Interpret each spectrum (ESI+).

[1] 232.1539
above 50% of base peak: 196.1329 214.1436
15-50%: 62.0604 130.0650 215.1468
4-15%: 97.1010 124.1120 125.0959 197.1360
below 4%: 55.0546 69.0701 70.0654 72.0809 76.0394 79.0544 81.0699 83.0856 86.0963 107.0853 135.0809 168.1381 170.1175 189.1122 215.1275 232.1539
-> The ion is C11H22NO4+. Eluted at 128 s.

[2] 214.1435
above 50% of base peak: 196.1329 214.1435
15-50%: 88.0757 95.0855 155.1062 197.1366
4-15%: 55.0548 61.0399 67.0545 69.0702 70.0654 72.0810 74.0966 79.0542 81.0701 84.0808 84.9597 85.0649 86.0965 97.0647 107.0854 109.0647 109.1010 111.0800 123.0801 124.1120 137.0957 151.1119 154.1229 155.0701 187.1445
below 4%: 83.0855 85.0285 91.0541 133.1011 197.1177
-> Peaks explained: 196.1329 C11H18NO2+, 155.1062 C9H15O2+, 95.0855 C7H11+, 88.0757 C4H10NO+, 84.0808 C5H10N+, 70.0654 C4H8N+. The ion is C11H20NO3+. Eluted at 128 s.

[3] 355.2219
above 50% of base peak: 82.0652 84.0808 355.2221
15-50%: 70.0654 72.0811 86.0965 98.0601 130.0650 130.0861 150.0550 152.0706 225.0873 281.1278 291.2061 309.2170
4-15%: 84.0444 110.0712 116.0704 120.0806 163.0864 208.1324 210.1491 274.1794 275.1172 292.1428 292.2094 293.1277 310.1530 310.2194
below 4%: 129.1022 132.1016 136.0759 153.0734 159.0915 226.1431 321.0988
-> Peaks explained: 84.0808 C5H10N+, 82.0652 C5H8N+, 70.0654 C4H8N+. C18H31N2O5+; most likely C18H30N2O5 as [M+H]+. No structure assigned. Eluted at 126 s.

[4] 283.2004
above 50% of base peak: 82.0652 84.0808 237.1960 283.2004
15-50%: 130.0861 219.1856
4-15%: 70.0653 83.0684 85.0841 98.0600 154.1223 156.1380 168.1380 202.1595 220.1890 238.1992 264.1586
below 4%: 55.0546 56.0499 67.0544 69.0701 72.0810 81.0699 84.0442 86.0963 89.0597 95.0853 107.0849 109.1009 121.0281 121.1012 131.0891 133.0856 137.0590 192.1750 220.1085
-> Main product ions: 237.1960 C14H25N2O+, 219.1856 C14H23N2+, 154.1223 C9H16NO+, 130.0861 C6H12NO2+, 84.0808 C5H10N+, 82.0652 C5H8N+. The ion is C15H27N2O3+. Eluted at 128 s.

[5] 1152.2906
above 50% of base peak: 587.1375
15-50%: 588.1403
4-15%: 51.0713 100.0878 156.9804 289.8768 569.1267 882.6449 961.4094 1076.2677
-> Unassigned. Eluted at 130 s.

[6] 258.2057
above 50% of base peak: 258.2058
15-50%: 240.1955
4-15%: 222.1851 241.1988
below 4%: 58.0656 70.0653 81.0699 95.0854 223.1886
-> Peaks explained: 240.1955 C14H26NO2+, 222.1851 C14H24NO+, 70.0653 C4H8N+. C14H28NO3+; most likely C14H27NO3 as [M+H]+. No structure assigned. Eluted at 129 s.
Possible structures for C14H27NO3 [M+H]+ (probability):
  CC1NC(CCCCCCCC(=O)O)CCC1O (0.21)
  something else (0.79)

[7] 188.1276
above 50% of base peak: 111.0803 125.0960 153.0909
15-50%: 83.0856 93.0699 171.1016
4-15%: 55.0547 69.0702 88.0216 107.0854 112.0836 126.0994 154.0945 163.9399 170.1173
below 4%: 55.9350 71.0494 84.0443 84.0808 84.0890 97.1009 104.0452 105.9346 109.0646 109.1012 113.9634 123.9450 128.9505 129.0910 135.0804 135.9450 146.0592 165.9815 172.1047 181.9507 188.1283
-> Fragment formulas: 125.0960 C8H13O+, 111.0803 C7H11O+. The ion is C9H18NO3+. Eluted at 125 s.

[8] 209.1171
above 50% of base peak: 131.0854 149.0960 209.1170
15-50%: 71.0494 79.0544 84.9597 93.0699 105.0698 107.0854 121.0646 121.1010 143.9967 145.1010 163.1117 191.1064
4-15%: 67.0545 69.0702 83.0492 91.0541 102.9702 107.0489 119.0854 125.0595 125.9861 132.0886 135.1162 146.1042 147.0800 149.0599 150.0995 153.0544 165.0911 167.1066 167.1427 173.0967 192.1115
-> Assigned ions: 191.1064 C12H15O2+, 163.1117 C11H15O+, 149.0960 C10H13O+, 145.1010 C11H13+, 131.0854 C10H11+, 107.0854 C8H11+. The ion is C12H17O3+. Eluted at 125 s.
Possible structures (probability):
  12-hydroxyjasmonic acid, O=C(O)CC1CCC(=O)C1CC=CCCO as [M+H-H2O]+ (0.08)
  4'-hydroxyjasmonic acid, CC(O)C=CCC1C(=O)CCC1CC(=O)O as [M+H-H2O]+ (0.04)
  2-[4-oxo-5-[(Z)-pent-2-enyl]cyclopent-2-en-1-yl]acetic acid, CCC=CCC1C(=O)C=CC1CC(=O)O as [M+H]+ (0.04)
  something else (0.84)

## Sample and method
Organism or sample type: Mus musculus
Acquired on: Q Exactive
Run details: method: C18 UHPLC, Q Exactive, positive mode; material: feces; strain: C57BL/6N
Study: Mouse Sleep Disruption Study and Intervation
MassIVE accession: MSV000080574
